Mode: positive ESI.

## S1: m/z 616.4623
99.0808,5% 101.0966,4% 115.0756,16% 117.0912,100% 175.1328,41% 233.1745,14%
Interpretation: PPG (10), CC(O)COC(C)COC(C)COC(C)COC(C)COC(C)COC(C)COC(C)COC(C)COC(C)CO or a close isomer (C30H62O11, [M+NH4]+). Likely class: Organooxygen compounds. (p = 0.94). Eluted at 544 s.
Assigned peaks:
- 233.1745 C12H25O4+
- 175.1328 C9H19O3+
- 117.0912 C6H13O2+
- 115.0756 C6H11O2+
- 101.0966 C6H13O+
- 99.0808 C6H11O+
Candidates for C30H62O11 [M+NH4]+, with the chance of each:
- PPG (10), CC(O)COC(C)COC(C)COC(C)COC(C)COC(C)COC(C)COC(C)COC(C)COC(C)CO, p=0.48
- CC(O)COC(C)COC(C)COC(C)COC(C)COCC(C)OCC(C)OCC(C)OCC(C)OCC(C)O, p=0.10
- other, p=0.42

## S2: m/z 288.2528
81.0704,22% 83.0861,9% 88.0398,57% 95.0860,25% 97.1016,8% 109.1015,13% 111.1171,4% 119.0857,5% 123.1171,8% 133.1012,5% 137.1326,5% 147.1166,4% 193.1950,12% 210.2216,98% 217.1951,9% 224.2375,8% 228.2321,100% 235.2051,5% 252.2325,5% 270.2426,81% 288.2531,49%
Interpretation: Ion C16H34NO3+, likely [M+H]+ of C16H33NO3; structure open. (p = 0.99). Eluted at 547 s.
Assigned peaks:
- 288.2531 precursor
- 270.2426 C16H32NO2+ (H2O lost)
- 252.2325 C16H30NO+ (2 H2O lost)
- 228.2321 C14H30NO+ (C2H4O2 lost)
- 224.2375 C15H30N+ (CH2O2 + H2O lost)
- 217.1951 C16H25+ (H9NO3 lost)
- 210.2216 C14H28N+ (C2H6O3 lost)
- 193.1950 C14H25+ (C2H9NO3 lost)
- 147.1166 C11H15+
- 137.1326 C10H17+
- 133.1012 C10H13+
- 123.1171 C9H15+
- 119.0857 C9H11+
- 111.1171 C8H15+
- 109.1015 C8H13+
- 97.1016 C7H13+
- 95.0860 C7H11+
- 88.0398 C3H6NO2+
- 83.0861 C6H11+
- 81.0704 C6H9+

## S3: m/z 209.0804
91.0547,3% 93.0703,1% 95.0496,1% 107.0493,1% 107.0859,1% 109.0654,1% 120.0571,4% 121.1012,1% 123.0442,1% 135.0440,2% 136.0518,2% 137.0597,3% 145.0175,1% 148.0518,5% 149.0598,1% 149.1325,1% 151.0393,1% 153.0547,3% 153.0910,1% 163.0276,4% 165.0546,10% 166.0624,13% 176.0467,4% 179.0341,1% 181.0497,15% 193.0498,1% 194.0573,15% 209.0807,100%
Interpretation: Ion formula C11H13O4+; adduct and structure open. (p = 1.00). Eluted at 548 s.
Assigned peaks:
- 209.0807 precursor
- 194.0573 C10H10O4+•
- 193.0498 C10H9O4+ (CH4 lost)
- 181.0497 C9H9O4+ (C2H4 lost)
- 179.0341 C9H7O4+ (C2H6 lost)
- 176.0467 C10H8O3+•
- 166.0624 C9H10O3+•
- 165.0546 C9H9O3+ (C2H4O lost)
- 153.0910 C9H13O2+ (C2O2 lost)
- 153.0547 C8H9O3+ (C3H4O lost)
- 151.0393 C8H7O3+ (C3H6O lost)
- 149.0598 C9H9O2+ (C2H4O2 lost)
- 148.0518 C9H8O2+•
- 137.0597 C8H9O2+ (C3H4O2 lost)
- 136.0518 C8H8O2+•
- 135.0440 C8H7O2+ (C3H6O2 lost)
- 123.0442 C7H7O2+ (C4H6O2 lost)
- 121.1012 C9H13+ (C2O4 lost)
- 120.0571 C8H8O+•
- 109.0654 C7H9O+
- 107.0859 C8H11+
- 107.0493 C7H7O+
- 95.0496 C6H7O+
- 93.0703 C7H9+
- 91.0547 C7H7+

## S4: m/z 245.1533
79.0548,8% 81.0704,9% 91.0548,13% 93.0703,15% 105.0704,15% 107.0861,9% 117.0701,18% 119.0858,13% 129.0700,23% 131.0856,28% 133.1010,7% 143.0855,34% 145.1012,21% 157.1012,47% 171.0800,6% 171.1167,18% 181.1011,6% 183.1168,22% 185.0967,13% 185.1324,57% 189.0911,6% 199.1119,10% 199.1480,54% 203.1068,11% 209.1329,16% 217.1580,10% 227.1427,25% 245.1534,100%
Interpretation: Ion formula C16H21O2+; adduct and structure open. (p = 1.00). Eluted at 552 s.
Assigned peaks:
- 245.1534 precursor
- 227.1427 C16H19O+ (H2O lost)
- 209.1329 C16H17+ (2 H2O lost)
- 203.1068 C13H15O2+ (C3H6 lost)
- 199.1480 C15H19+ (CH2O2 lost)
- 199.1119 C14H15O+ (C2H6O lost)
- 189.0911 C12H13O2+ (C4H8 lost)
- 185.1324 C14H17+ (C2H4O2 lost)
- 185.0967 C13H13O+ (C3H8O lost)
- 183.1168 C14H15+ (C2H6O2 lost)
- 181.1011 C14H13+ (C2H8O2 lost)
- 171.1167 C13H15+ (C3H6O2 lost)
- 171.0800 C12H11O+ (C4H10O lost)
- 157.1012 C12H13+ (C4H8O2 lost)
- 145.1012 C11H13+
- 143.0855 C11H11+
- 133.1010 C10H13+
- 131.0856 C10H11+
- 129.0700 C10H9+
- 119.0858 C9H11+
- 117.0701 C9H9+
- 107.0861 C8H11+
- 105.0704 C8H9+
- 93.0703 C7H9+
- 91.0548 C7H7+
- 81.0704 C6H9+
- 79.0548 C6H7+

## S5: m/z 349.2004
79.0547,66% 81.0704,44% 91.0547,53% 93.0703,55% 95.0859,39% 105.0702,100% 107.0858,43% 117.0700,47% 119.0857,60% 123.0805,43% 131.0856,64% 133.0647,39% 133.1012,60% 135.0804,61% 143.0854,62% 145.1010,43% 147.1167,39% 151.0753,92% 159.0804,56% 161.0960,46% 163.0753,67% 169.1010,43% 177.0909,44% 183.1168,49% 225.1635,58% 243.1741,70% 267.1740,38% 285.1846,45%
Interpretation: Ion C20H29O5+, likely [M+H]+ of C20H28O5; structure open. (p = 0.96). Eluted at 554 s.
Assigned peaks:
- 285.1846 C19H25O2+ (CH2O2 + H2O lost)
- 243.1741 C17H23O+
- 225.1635 C17H21+
- 183.1168 C14H15+
- 177.0909 C11H13O2+
- 169.1010 C13H13+
- 163.0753 C10H11O2+
- 161.0960 C11H13O+
- 159.0804 C11H11O+
- 151.0753 C9H11O2+
- 147.1167 C11H15+
- 145.1010 C11H13+
- 143.0854 C11H11+
- 135.0804 C9H11O+
- 133.1012 C10H13+
- 133.0647 C9H9O+
- 131.0856 C10H11+
- 123.0805 C8H11O+
- 119.0857 C9H11+
- 117.0700 C9H9+
- 107.0858 C8H11+
- 105.0702 C8H9+
- 95.0859 C7H11+
- 93.0703 C7H9+
- 91.0547 C7H7+
- 81.0704 C6H9+
- 79.0547 C6H7+

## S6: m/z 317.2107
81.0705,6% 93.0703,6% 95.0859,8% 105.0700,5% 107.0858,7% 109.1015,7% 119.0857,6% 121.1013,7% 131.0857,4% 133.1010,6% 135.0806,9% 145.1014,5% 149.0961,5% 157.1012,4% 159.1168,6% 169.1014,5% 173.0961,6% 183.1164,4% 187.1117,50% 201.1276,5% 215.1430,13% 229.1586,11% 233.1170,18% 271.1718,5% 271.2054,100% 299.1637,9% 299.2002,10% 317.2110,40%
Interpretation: Ion formula C20H29O3+; adduct and structure open. (p = 1.00). Eluted at 562 s.
Assigned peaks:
- 317.2110 precursor
- 299.2002 C20H27O2+ (H2O lost)
- 271.2054 C19H27O+ (CH2O2 lost)
- 233.1170 C14H17O3+ (C6H12 lost)
- 229.1586 C16H21O+ (C4H8O2 lost)
- 215.1430 C15H19O+
- 201.1276 C14H17O+
- 187.1117 C13H15O+
- 183.1164 C14H15+
- 173.0961 C12H13O+
- 169.1014 C13H13+
- 159.1168 C12H15+
- 157.1012 C12H13+
- 149.0961 C10H13O+
- 145.1014 C11H13+
- 135.0806 C9H11O+
- 133.1010 C10H13+
- 131.0857 C10H11+
- 121.1013 C9H13+
- 119.0857 C9H11+
- 109.1015 C8H13+
- 107.0858 C8H11+
- 105.0700 C8H9+
- 95.0859 C7H11+
- 93.0703 C7H9+
- 81.0705 C6H9+

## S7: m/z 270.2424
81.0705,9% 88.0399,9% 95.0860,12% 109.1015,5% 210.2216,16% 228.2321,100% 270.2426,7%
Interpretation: Ion formula C16H32NO2+; adduct and structure open. (p = 0.99). Eluted at 568 s.
Assigned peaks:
- 270.2426 precursor
- 228.2321 C14H30NO+ (C2H2O lost)
- 210.2216 C14H28N+ (C2H4O2 lost)
- 109.1015 C8H13+
- 95.0860 C7H11+
- 88.0399 C3H6NO2+
- 81.0705 C6H9+
Candidates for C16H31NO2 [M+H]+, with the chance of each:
- N-(13-oxotetradecyl)acetamide, CC(=O)CCCCCCCCCCCCNC(C)=O, p=0.10
- N-acetyltetradecanamide, CCCCCCCCCCCCCC(=O)NC(C)=O, p=0.03
- other, p=0.87

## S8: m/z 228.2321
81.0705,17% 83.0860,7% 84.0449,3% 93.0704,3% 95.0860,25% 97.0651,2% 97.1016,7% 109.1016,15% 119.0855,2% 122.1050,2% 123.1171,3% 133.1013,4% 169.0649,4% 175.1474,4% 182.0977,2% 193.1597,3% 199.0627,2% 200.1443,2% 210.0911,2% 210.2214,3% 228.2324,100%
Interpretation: Ion formula C14H30NO+; adduct and structure open. (p = 1.00) Co-elutes with S7, which gives this ion as a fragment: possibly formed in the source. Eluted at 568 s.
Assigned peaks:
- 228.2324 precursor
- 210.2214 C14H28N+ (H2O lost)
- 123.1171 C9H15+
- 109.1016 C8H13+
- 97.1016 C7H13+
- 97.0651 C6H9O+
- 95.0860 C7H11+
- 93.0704 C7H9+
- 83.0860 C6H11+
- 81.0705 C6H9+

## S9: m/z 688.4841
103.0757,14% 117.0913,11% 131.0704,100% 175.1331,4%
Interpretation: Ion C33H70NO13+, likely [M+NH4]+ of C33H66O13; structure open. (p = 0.98). Eluted at 574 s.
Assigned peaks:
- 175.1331 C9H19O3+
- 131.0704 C6H11O3+
- 117.0913 C6H13O2+
- 103.0757 C5H11O2+
Candidates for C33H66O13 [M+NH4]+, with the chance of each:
- CC(O)COC(C)COC(C)COC(C)COC(C)COC(C)COC(C)COC(C)COC(C)COC(C)COC(C)C(=O)O (in silico), p=0.12
- CC(O)COC(C)COC(C)COC(C)COC(C)COC(C)COC(C)COC(C)COC(C)COC(C)COCCC(=O)O, p=0.06
- other, p=0.82

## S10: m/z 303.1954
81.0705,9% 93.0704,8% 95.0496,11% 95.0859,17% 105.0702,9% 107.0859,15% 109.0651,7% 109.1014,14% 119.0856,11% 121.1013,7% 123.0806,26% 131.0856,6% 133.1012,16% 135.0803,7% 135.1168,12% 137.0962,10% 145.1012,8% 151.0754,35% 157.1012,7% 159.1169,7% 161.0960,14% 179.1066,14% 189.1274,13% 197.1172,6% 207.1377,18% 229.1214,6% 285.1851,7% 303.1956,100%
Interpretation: Ion formula C19H27O3+; adduct and structure open. (p = 1.00). Eluted at 574 s.
Assigned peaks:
- 303.1956 precursor
- 285.1851 C19H25O2+ (H2O lost)
- 207.1377 C13H19O2+ (C6H8O lost)
- 197.1172 C11H17O3+
- 189.1274 C13H17O+
- 179.1066 C11H15O2+
- 161.0960 C11H13O+
- 159.1169 C12H15+
- 157.1012 C12H13+
- 151.0754 C9H11O2+
- 145.1012 C11H13+
- 137.0962 C9H13O+
- 135.1168 C10H15+
- 135.0803 C9H11O+
- 133.1012 C10H13+
- 131.0856 C10H11+
- 123.0806 C8H11O+
- 121.1013 C9H13+
- 119.0856 C9H11+
- 109.1014 C8H13+
- 109.0651 C7H9O+
- 107.0859 C8H11+
- 105.0702 C8H9+
- 95.0859 C7H11+
- 95.0496 C6H7O+
- 93.0704 C7H9+
- 81.0705 C6H9+

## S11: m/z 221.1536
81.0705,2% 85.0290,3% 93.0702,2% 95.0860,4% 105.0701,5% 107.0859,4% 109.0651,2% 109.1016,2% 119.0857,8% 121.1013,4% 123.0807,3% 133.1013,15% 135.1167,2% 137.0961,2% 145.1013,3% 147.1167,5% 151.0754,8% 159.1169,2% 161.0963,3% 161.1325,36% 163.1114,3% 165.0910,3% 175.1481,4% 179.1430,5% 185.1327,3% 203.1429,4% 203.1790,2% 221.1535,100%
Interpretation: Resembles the [M+H-H2O]+ spectrum of Dihydrojasmonic Acid (CCCCCC1C(=O)CCC1CC(=O)O, m/z 195.1380); the precursor differs by +C2H2. (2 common, 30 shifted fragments) Ion formula C14H21O2+. Likely change: C2H2 more (two carbons and a double bond). Treat the relationship as a lead only. Eluted at 574 s.
Assigned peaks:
- 221.1535 precursor
- 203.1429 C14H19O+ (H2O lost)
- 185.1327 C14H17+ (2 H2O lost)
- 179.1430 C12H19O+ (C2H2O lost)
- 175.1481 C13H19+ (CH2O2 lost)
- 165.0910 C10H13O2+ (C4H8 lost)
- 161.1325 C12H17+ (C2H4O2 lost)
- 161.0963 C11H13O+ (C3H8O lost)
- 159.1169 C12H15+ (C2H6O2 lost)
- 151.0754 C9H11O2+ (C5H10 lost)
- 147.1167 C11H15+ (C3H6O2 lost)
- 145.1013 C11H13+ (C3H8O2 lost)
- 137.0961 C9H13O+ (C5H8O lost)
- 135.1167 C10H15+ (C4H6O2 lost)
- 133.1013 C10H13+ (C4H8O2 lost)
- 123.0807 C8H11O+ (C6H10O lost)
- 121.1013 C9H13+
- 119.0857 C9H11+
- 109.1016 C8H13+
- 109.0651 C7H9O+
- 107.0859 C8H11+
- 105.0701 C8H9+
- 95.0860 C7H11+
- 93.0702 C7H9+
- 81.0705 C6H9+

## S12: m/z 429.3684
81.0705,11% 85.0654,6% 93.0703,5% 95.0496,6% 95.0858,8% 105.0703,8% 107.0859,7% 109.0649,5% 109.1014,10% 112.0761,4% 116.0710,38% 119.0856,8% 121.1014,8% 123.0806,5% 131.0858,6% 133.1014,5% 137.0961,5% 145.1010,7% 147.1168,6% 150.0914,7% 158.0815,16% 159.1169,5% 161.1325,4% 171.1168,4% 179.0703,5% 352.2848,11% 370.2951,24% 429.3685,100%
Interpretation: Ion formula C24H49N2O4+; adduct and structure open. (p = 0.95). Eluted at 579 s.
Assigned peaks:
- 429.3685 precursor
- 370.2951 C21H40NO4+ (C3H9N lost)
- 352.2848 C21H38NO3+ (C3H11NO lost)
- 179.0703 C10H11O3+
- 171.1168 C13H15+
- 161.1325 C12H17+
- 159.1169 C12H15+
- 158.0815 C7H12NO3+
- 150.0914 C9H12NO+
- 147.1168 C11H15+
- 145.1010 C11H13+
- 137.0961 C9H13O+
- 133.1014 C10H13+
- 131.0858 C10H11+
- 123.0806 C8H11O+
- 121.1014 C9H13+
- 119.0856 C9H11+
- 116.0710 C5H10NO2+
- 112.0761 C6H10NO+
- 109.1014 C8H13+
- 109.0649 C7H9O+
- 107.0859 C8H11+
- 105.0703 C8H9+
- 95.0858 C7H11+
- 95.0496 C6H7O+
- 93.0703 C7H9+
- 85.0654 C5H9O+
- 81.0705 C6H9+

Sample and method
Source given for the study: environmental samples
MS platform: Q Exactive
Preparation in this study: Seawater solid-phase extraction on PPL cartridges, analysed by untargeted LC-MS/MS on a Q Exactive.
Extract: PPL solid-phase extraction
Material: coastal sea water DOM
Dataset: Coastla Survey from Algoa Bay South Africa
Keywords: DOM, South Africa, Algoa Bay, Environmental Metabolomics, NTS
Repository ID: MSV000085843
